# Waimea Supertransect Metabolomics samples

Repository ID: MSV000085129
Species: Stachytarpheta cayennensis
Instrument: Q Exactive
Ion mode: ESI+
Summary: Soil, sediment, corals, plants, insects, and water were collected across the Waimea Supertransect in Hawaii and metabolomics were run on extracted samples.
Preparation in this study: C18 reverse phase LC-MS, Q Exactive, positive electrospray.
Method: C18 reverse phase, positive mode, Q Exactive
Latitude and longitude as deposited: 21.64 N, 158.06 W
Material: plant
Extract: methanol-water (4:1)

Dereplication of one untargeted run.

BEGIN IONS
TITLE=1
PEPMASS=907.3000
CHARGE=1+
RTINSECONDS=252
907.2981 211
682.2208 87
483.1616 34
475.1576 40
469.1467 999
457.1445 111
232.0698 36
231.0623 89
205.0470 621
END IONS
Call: No confident match or formula.

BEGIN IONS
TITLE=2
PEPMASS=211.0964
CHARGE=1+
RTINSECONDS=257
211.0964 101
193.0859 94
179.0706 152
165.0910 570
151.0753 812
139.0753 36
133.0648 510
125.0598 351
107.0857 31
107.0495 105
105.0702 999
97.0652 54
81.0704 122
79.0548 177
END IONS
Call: The ion is C11H15O4+.
Peaks: 211.0964 = C11H15O4+ (precursor) | 193.0859 = C11H13O3+ (H2O lost) | 179.0706 = C10H11O3+ (CH4O lost) | 165.0910 = C10H13O2+ (CH2O2 lost) | 151.0753 = C9H11O2+ (C2H4O2 lost) | 133.0648 = C9H9O+ (C2H6O3 lost) | 125.0598 = C7H9O2+ (C4H6O2 lost) | 107.0495 = C7H7O+ | 105.0702 = C8H9+ | 97.0652 = C6H9O+ | 81.0704 = C6H9+ | 79.0548 = C6H7+
Structure candidates for C11H14O4 [M+H]+, most likely first: 4% COC(=O)C1CC=CC2(C)COC(=O)C12 | 3% COC(=O)C1CC=CC2C(C)OC(=O)C12 | 3% COC(=O)C1COC(=O)C2=C(C)CCC21 (in silico) | 90% something else

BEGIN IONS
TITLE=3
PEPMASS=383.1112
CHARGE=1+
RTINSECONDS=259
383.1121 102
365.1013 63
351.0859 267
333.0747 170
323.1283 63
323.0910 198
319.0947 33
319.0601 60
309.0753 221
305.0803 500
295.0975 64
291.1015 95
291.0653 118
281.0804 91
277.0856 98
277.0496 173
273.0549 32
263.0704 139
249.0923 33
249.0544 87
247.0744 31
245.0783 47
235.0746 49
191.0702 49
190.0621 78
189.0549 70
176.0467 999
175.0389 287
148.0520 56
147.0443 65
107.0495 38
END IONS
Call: The ion is C21H19O7+.
Peaks: 383.1121 = C21H19O7+ (precursor) | 365.1013 = C21H17O6+ (H2O lost) | 351.0859 = C20H15O6+ (CH4O lost) | 323.0910 = C19H15O5+ (C2H4O2 lost) | 319.0601 = C19H11O5+ (C2H8O2 lost) | 309.0753 = C18H13O5+ (C3H6O2 lost) | 305.0803 = C19H13O4+ (C2H6O3 lost) | 295.0975 = C18H15O4+ (C3H4O3 lost) | 291.1015 = C19H15O3+ (C2H4O4 lost) | 291.0653 = C18H11O4+ (C3H8O3 lost) | 281.0804 = C17H13O4+ | 277.0856 = C18H13O3+ | 277.0496 = C17H9O4+ | 263.0704 = C17H11O3+ | 249.0544 = C16H9O3+ | 191.0702 = C11H11O3+ | 189.0549 = C11H9O3+ | 176.0467 = C10H8O3+• | 175.0389 = C10H7O3+ | 147.0443 = C9H7O2+
